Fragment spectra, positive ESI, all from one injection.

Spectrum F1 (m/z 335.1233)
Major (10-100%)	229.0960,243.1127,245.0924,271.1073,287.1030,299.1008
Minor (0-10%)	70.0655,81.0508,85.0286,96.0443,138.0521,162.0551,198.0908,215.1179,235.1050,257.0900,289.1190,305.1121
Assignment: Ion formula C16H19N2O6+; adduct and structure open. Eluted at 1.5 min.
Peak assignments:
305.1121 C15H17N2O5+
289.1190 C15H17N2O4+
287.1030 C15H15N2O4+
271.1073 C15H15N2O3+
245.0924 C13H13N2O3+
243.1127 C14H15N2O2+
215.1179 C13H15N2O+
198.0908 C13H12NO+
162.0551 C9H8NO2+
96.0443 C5H6NO+
85.0286 C4H5O2+
70.0655 C4H8N+

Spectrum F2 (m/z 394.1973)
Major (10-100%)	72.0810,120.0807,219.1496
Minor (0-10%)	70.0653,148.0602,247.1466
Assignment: Likely formula C19H27N3O6 ([M+H]+, ion C19H28N3O6+). Eluted at 1.5 min.
Ranked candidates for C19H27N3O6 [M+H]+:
Phe-Val-Glu, CC(C)C(NC(=O)C(N)Cc1ccccc1)C(=O)NC(CCC(=O)O)C(=O)O (23%)
Val-Phe-Glu, CC(C)C(N)C(=O)NC(Cc1ccccc1)C(=O)NC(CCC(=O)O)C(=O)O (5%)
not listed (72%)
Peak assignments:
219.1496 C13H19N2O+
148.0602 C5H10NO4+
120.0807 C8H10N+
72.0810 C4H10N+
70.0653 C4H8N+

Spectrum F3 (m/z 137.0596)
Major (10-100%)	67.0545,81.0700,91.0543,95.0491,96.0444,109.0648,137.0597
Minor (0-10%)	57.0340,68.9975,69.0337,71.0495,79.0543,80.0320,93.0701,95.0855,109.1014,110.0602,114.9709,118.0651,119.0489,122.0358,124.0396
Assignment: Ion formula C8H9O2+; adduct and structure open. Eluted at 1.5 min.
Ranked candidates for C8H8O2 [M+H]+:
4-ethylcyclohexa-3,5-diene-1,2-dione, CCC1=CC(=O)C(=O)C=C1 (5%)
2,6-Dimethylbenzoquinone, CC1=CC(=O)C=C(C)C1=O (5%)
2,5-Dimethyl-1,4-benzoquinone, CC1=CC(=O)C(C)=CC1=O (5%)
not listed (85%)
Peak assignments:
137.0597 C8H9O2+ precursor
119.0489 C8H7O+
109.0648 C7H9O+
95.0491 C6H7O+
93.0701 C7H9+
91.0543 C7H7+
81.0700 C6H9+
79.0543 C6H7+
71.0495 C4H7O+
69.0337 C4H5O+
68.9975 C3HO2+
67.0545 C5H7+
57.0340 C3H5O+

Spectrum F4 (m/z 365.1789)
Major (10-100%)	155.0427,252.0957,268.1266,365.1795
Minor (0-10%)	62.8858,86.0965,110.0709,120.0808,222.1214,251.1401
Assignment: Likely formula C15H26N4O5 ([M+Na]+, ion C15H26N4NaO5+). Eluted at 1.6 min.
Peak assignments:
365.1795 C15H26N4NaO5+ precursor
268.1266 C10H19N3NaO4+
252.0957 C9H15N3NaO4+
222.1214 C9H17N3NaO2+
155.0427 C4H8N2NaO3+
120.0808 C8H10N+
110.0709 C5H8N3+
86.0965 C5H12N+

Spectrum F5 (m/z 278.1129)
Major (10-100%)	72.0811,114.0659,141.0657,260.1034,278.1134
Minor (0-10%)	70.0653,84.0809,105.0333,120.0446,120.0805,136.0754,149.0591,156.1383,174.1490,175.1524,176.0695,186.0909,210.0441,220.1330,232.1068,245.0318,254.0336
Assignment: Ion formula probably C13H16N3O4+. Eluted at 1.6 min.
Peak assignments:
278.1134 C13H16N3O4+ precursor
260.1034 C13H14N3O3+
186.0909 C12H12NO+
149.0591 C9H9O2+
141.0657 C6H9N2O2+
136.0754 C8H10NO+
120.0805 C8H10N+
120.0446 C7H6NO+
114.0659 C4H8N3O+
105.0333 C7H5O+
84.0809 C5H10N+
72.0811 C4H10N+
70.0653 C4H8N+

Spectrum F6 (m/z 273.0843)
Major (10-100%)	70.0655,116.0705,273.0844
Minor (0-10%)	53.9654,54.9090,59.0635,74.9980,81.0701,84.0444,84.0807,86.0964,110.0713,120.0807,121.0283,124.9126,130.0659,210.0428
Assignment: Ion formula C12H14N2NaO4+; adduct and structure open. This ion alone may not settle the call. Eluted at 1.6 min.
Peak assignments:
273.0844 C12H14N2NaO4+ precursor
130.0659 C9H8N+
121.0283 C7H5O2+
120.0807 C8H10N+
116.0705 C5H10NO2+
84.0807 C5H10N+
84.0444 C4H6NO+
81.0701 C6H9+
70.0655 C4H8N+

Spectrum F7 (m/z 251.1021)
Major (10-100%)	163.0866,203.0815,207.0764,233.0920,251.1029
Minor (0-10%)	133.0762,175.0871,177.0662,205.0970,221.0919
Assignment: Ion formula C12H15N2O4+; adduct and structure open. Eluted at 1.6 min.
Peak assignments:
251.1029 C12H15N2O4+ precursor
233.0920 C12H13N2O3+
221.0919 C11H13N2O3+
207.0764 C10H11N2O3+
205.0970 C11H13N2O2+
203.0815 C11H11N2O2+
177.0662 C9H9N2O2+
175.0871 C10H11N2O+
163.0866 C9H11N2O+
133.0762 C8H9N2+

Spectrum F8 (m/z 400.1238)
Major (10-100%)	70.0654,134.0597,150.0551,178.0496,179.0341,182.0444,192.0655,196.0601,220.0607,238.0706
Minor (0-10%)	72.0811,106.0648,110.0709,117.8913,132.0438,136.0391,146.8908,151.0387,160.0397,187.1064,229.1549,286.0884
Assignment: Ion formula C17H22NO10+; adduct and structure open. Eluted at 1.6 min.
Ranked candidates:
CC(=O)OCC(OC(C)=O)C(OC(C)=O)C1OC(C(=O)O)=CC2OC(C)=NC21 as [M+H]+ (26%)
CC(=O)NC1C(O)C=C(C(=O)O)OC1C(OC(C)=O)C(COC(C)=O)OC(C)=O as [M+H-H2O]+ (13%)
not listed (61%)
Peak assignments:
238.0706 C11H12NO5+
220.0607 C11H10NO4+
196.0601 C9H10NO4+
192.0655 C10H10NO3+
182.0444 C8H8NO4+
179.0341 C9H7O4+
178.0496 C9H8NO3+
160.0397 C9H6NO2+
151.0387 C8H7O3+
150.0551 C8H8NO2+
136.0391 C7H6NO2+
134.0597 C8H8NO+
132.0438 C8H6NO+
106.0648 C7H8N+
72.0811 C4H10N+
70.0654 C4H8N+

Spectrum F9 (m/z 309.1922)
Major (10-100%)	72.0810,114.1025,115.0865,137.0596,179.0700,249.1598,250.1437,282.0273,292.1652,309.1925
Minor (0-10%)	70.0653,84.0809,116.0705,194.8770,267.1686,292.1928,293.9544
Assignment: Likely formula C15H24N4O3 ([M+H]+, ion C15H25N4O3+). Eluted at 1.6 min.
Ranked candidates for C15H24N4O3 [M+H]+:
COc1cc(CCC(=O)NCCCCNC(=N)N)ccc1O (in silico) (13%)
COc1ccc(CCC(=O)NCCCCNC(=N)N)cc1O (in silico) (7%)
not listed (80%)
Peak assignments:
309.1925 C15H25N4O3+ precursor
292.1652 C15H22N3O3+
250.1437 C14H20NO3+
249.1598 C14H21N2O2+
179.0700 C10H11O3+
137.0596 C8H9O2+
116.0705 C5H10NO2+
115.0865 C5H11N2O+
114.1025 C5H12N3+
84.0809 C5H10N+
72.0810 C4H10N+
70.0653 C4H8N+

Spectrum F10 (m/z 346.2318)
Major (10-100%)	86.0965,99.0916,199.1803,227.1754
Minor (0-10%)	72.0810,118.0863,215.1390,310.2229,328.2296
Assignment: Likely formula C16H31N3O5 ([M+H]+, ion C16H32N3O5+). Eluted at 1.7 min.
Peak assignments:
227.1754 C12H23N2O2+
215.1390 C10H19N2O3+
199.1803 C11H23N2O+
118.0863 C5H12NO2+
99.0916 C5H11N2+
86.0965 C5H12N+
72.0810 C4H10N+

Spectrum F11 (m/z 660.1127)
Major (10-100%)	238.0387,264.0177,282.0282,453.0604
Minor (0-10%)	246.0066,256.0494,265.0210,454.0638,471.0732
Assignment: Unassigned. Eluted at 1.7 min.

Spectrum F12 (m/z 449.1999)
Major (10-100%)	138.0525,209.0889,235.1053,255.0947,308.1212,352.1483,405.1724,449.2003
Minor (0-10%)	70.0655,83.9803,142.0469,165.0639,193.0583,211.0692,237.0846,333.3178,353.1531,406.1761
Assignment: Likely formula C19H30N4O7 ([M+Na]+, ion C19H30N4NaO7+). Eluted at 1.7 min.
Peak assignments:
449.2003 C19H30N4NaO7+ precursor
352.1483 C14H23N3NaO6+
308.1212 C12H19N3NaO5+
255.0947 C9H16N2NaO5+
237.0846 C9H14N2NaO4+
235.1053 C10H16N2NaO3+
211.0692 C7H12N2NaO4+
193.0583 C7H10N2NaO3+
165.0639 C6H10N2NaO2+
142.0469 C4H9NNaO3+
138.0525 C5H9NNaO2+
70.0655 C4H8N+

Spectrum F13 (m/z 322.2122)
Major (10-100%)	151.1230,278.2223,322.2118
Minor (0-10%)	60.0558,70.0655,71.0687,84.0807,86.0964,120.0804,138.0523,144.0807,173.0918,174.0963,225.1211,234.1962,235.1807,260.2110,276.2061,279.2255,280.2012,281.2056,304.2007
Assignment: Ion formula probably C17H28N3O3+. Eluted at 1.7 min.
Ranked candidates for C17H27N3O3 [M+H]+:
CC(=O)NC(CCCCNCCCCc1cccnc1)C(=O)O (in silico) (16%)
not listed (84%)
Peak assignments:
322.2118 C17H28N3O3+ precursor
304.2007 C17H26N3O2+
280.2012 C15H26N3O2+
278.2223 C16H28N3O+
276.2061 C16H26N3O+
260.2110 C16H26N3+
235.1807 C14H23N2O+
234.1962 C14H24N3+
173.0918 C7H13N2O3+
151.1230 C9H15N2+
144.0807 C10H10N+
120.0804 C8H10N+
86.0964 C5H12N+
84.0807 C5H10N+
70.0655 C4H8N+

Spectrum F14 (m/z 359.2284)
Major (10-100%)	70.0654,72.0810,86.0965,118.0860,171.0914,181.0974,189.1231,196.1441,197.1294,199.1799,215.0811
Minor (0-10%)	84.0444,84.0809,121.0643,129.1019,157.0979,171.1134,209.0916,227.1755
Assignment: Likely formula C16H30N4O5 ([M+H]+, ion C16H31N4O5+). Eluted at 1.7 min.
Ranked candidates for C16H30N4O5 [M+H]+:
CCC(C)C(N)C(=O)NCC(=O)NC(C(=O)NC(C)C(=O)O)C(C)C (in silico) (15%)
CC(C)CC(N)C(=O)NCC(=O)NC(C(=O)NC(C)C(=O)O)C(C)C (in silico) (3%)
not listed (82%)
Peak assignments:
227.1755 C12H23N2O2+
199.1799 C11H23N2O+
196.1441 C10H18N3O+
189.1231 C8H17N2O3+
181.0974 C9H13N2O2+
171.1134 C8H15N2O2+
171.0914 C11H11N2+
157.0979 C7H13N2O2+
129.1019 C6H13N2O+
121.0643 C8H9O+
118.0860 C5H12NO2+
86.0965 C5H12N+
84.0809 C5H10N+
84.0444 C4H6NO+
72.0810 C4H10N+
70.0654 C4H8N+

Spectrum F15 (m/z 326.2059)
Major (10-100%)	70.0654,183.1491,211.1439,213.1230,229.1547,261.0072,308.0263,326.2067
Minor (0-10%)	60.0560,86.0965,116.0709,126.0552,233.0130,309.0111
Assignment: Likely formula C16H27N3O4 ([M+H]+, ion C16H28N3O4+). Eluted at 1.7 min.
Ranked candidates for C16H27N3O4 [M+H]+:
Pro-Ile-Pro, CCC(C)C(NC(=O)C1CCCN1)C(=O)N1CCCC1C(=O)O (15%)
Ile-Pro-Pro, CCC(C)C(N)C(=O)N1CCCC1C(=O)N1CCCC1C(=O)O (8%)
Pro-Leu-Pro, CC(C)CC(NC(=O)C1CCCN1)C(=O)N1CCCC1C(=O)O (7%)
not listed (70%)
Peak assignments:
326.2067 C16H28N3O4+ precursor
229.1547 C11H21N2O3+
213.1230 C10H17N2O3+
211.1439 C11H19N2O2+
183.1491 C10H19N2O+
126.0552 C6H8NO2+
116.0709 C5H10NO2+
86.0965 C5H12N+
70.0654 C4H8N+

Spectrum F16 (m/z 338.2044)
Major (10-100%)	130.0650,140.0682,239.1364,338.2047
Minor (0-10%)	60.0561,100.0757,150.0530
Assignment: Likely formula C15H29N3O4 ([M+Na]+, ion C15H29N3NaO4+). Eluted at 1.8 min.
Ranked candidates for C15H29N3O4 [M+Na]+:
CC(C)C(N)C(=O)NC(C(=O)NC(C(=O)O)C(C)C)C(C)C (41%)
not listed (59%)
Peak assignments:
338.2047 C15H29N3NaO4+ precursor
239.1364 C10H20N2NaO3+
150.0530 C6H9NNaO2+
140.0682 C5H11NNaO2+
130.0650 C9H8N+
100.0757 C5H10NO+

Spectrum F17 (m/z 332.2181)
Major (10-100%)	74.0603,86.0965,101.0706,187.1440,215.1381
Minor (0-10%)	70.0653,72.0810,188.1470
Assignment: Likely formula C15H29N3O5 ([M+H]+, ion C15H30N3O5+). Eluted at 1.8 min.
Ranked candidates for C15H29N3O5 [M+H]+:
Thr-Leu-Val, CC(C)CC(NC(=O)C(N)C(C)O)C(=O)NC(C(=O)O)C(C)C (16%)
Thr-Ile-Val, CCC(C)C(NC(=O)C(N)C(C)O)C(=O)NC(C(=O)O)C(C)C (11%)
not listed (73%)
Peak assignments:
215.1381 C10H19N2O3+
187.1440 C9H19N2O2+
101.0706 C4H9N2O+
86.0965 C5H12N+
74.0603 C3H8NO+
72.0810 C4H10N+
70.0653 C4H8N+

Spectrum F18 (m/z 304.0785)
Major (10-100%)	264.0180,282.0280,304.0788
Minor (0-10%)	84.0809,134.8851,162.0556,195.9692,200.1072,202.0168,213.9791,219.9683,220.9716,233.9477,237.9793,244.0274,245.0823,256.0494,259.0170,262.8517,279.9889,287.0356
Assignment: Unknown. Eluted at 1.8 min.

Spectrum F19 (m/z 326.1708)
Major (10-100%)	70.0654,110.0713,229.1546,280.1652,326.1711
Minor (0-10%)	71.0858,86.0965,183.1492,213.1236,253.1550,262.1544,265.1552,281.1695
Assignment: Likely formula C15H23N3O5 ([M+H]+, ion C15H24N3O5+). Eluted at 1.8 min.
Peak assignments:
326.1711 C15H24N3O5+ precursor
280.1652 C14H22N3O3+
265.1552 C14H21N2O3+
262.1544 C14H20N3O2+
253.1550 C13H21N2O3+
229.1546 C11H21N2O3+
213.1236 C10H17N2O3+
183.1492 C10H19N2O+
110.0713 C5H8N3+
86.0965 C5H12N+
71.0858 C5H11+
70.0654 C4H8N+

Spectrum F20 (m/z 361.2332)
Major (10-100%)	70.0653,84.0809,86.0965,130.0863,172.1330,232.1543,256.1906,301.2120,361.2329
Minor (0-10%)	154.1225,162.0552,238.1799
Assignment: Likely formula C17H32N2O6 ([M+H]+, ion C17H33N2O6+). Eluted at 1.8 min.
Peak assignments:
361.2329 C17H33N2O6+ precursor
301.2120 C15H29N2O4+
256.1906 C14H26NO3+
238.1799 C14H24NO2+
232.1543 C11H22NO4+
172.1330 C9H18NO2+
162.0552 C9H8NO2+
154.1225 C9H16NO+
130.0863 C6H12NO2+
86.0965 C5H12N+
84.0809 C5H10N+
70.0653 C4H8N+

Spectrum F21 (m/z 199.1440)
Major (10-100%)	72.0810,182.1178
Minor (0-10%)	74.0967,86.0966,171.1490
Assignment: Ion formula C10H19N2O2+; adduct and structure open. Eluted at 1.9 min.
Peak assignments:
182.1178 C10H16NO2+
171.1490 C9H19N2O+
86.0966 C5H12N+
74.0967 C4H12N+
72.0810 C4H10N+

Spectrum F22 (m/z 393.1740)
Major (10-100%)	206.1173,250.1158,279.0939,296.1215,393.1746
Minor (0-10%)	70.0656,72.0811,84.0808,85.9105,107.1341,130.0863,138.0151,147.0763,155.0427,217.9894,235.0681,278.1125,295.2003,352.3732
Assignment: Likely formula C16H26N4O6 ([M+Na]+, ion C16H26N4NaO6+). Eluted at 1.9 min.
Peak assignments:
393.1746 C16H26N4NaO6+ precursor
296.1215 C11H19N3NaO5+
250.1158 C10H17N3NaO3+
206.1173 C12H16NO2+
155.0427 C4H8N2NaO3+
147.0763 C5H11N2O3+
130.0863 C6H12NO2+
84.0808 C5H10N+
72.0811 C4H10N+
70.0656 C4H8N+

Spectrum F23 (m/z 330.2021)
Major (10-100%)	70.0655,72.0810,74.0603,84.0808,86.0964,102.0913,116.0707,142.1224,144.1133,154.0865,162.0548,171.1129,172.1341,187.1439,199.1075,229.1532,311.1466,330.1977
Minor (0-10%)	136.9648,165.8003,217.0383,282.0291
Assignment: Likely formula C15H27N3O5 ([M+H]+, ion C15H28N3O5+). Eluted at 1.9 min.
Peak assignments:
199.1075 C9H15N2O3+
187.1439 C9H19N2O2+
172.1341 C9H18NO2+
171.1129 C8H15N2O2+
162.0548 C9H8NO2+
154.0865 C8H12NO2+
144.1133 C6H14N3O+
142.1224 C8H16NO+
116.0707 C5H10NO2+
102.0913 C5H12NO+
86.0964 C5H12N+
84.0808 C5H10N+
74.0603 C3H8NO+
72.0810 C4H10N+
70.0655 C4H8N+

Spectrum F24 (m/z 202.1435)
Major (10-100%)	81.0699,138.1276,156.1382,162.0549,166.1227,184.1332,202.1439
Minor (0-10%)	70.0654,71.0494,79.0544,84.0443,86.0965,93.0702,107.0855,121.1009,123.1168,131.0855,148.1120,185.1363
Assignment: Likely formula C10H19NO3 ([M+H]+, ion C10H20NO3+). Eluted at 1.9 min.
Ranked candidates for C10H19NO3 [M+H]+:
10-amino-9-oxodecanoic acid, NCC(=O)CCCCCCCC(=O)O (10%)
not listed (90%)
Peak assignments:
202.1439 C10H20NO3+ precursor
184.1332 C10H18NO2+
166.1227 C10H16NO+
156.1382 C9H18NO+
148.1120 C10H14N+
138.1276 C9H16N+
131.0855 C10H11+
123.1168 C9H15+
121.1009 C9H13+
107.0855 C8H11+
93.0702 C7H9+
86.0965 C5H12N+
84.0443 C4H6NO+
81.0699 C6H9+
79.0544 C6H7+
71.0494 C4H7O+
70.0654 C4H8N+

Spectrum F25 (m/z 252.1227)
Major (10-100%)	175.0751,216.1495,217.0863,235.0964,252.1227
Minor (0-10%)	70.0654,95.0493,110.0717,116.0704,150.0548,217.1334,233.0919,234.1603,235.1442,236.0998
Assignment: Ion formula C13H18NO4+; adduct and structure open. Eluted at 1.9 min.
Peak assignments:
252.1227 C13H18NO4+ precursor
235.0964 C13H15O4+
217.0863 C13H13O3+
175.0751 C11H11O2+
150.0548 C8H8NO2+
116.0704 C5H10NO2+
95.0493 C6H7O+
70.0654 C4H8N+

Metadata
Organism or sample type: Homo sapiens
Mass spectrometer: Q Exactive
Preparation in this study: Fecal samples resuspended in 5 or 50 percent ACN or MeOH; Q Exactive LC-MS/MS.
Extract: 5% methanol
Material: feces
Project: Fecal characterization test dataset
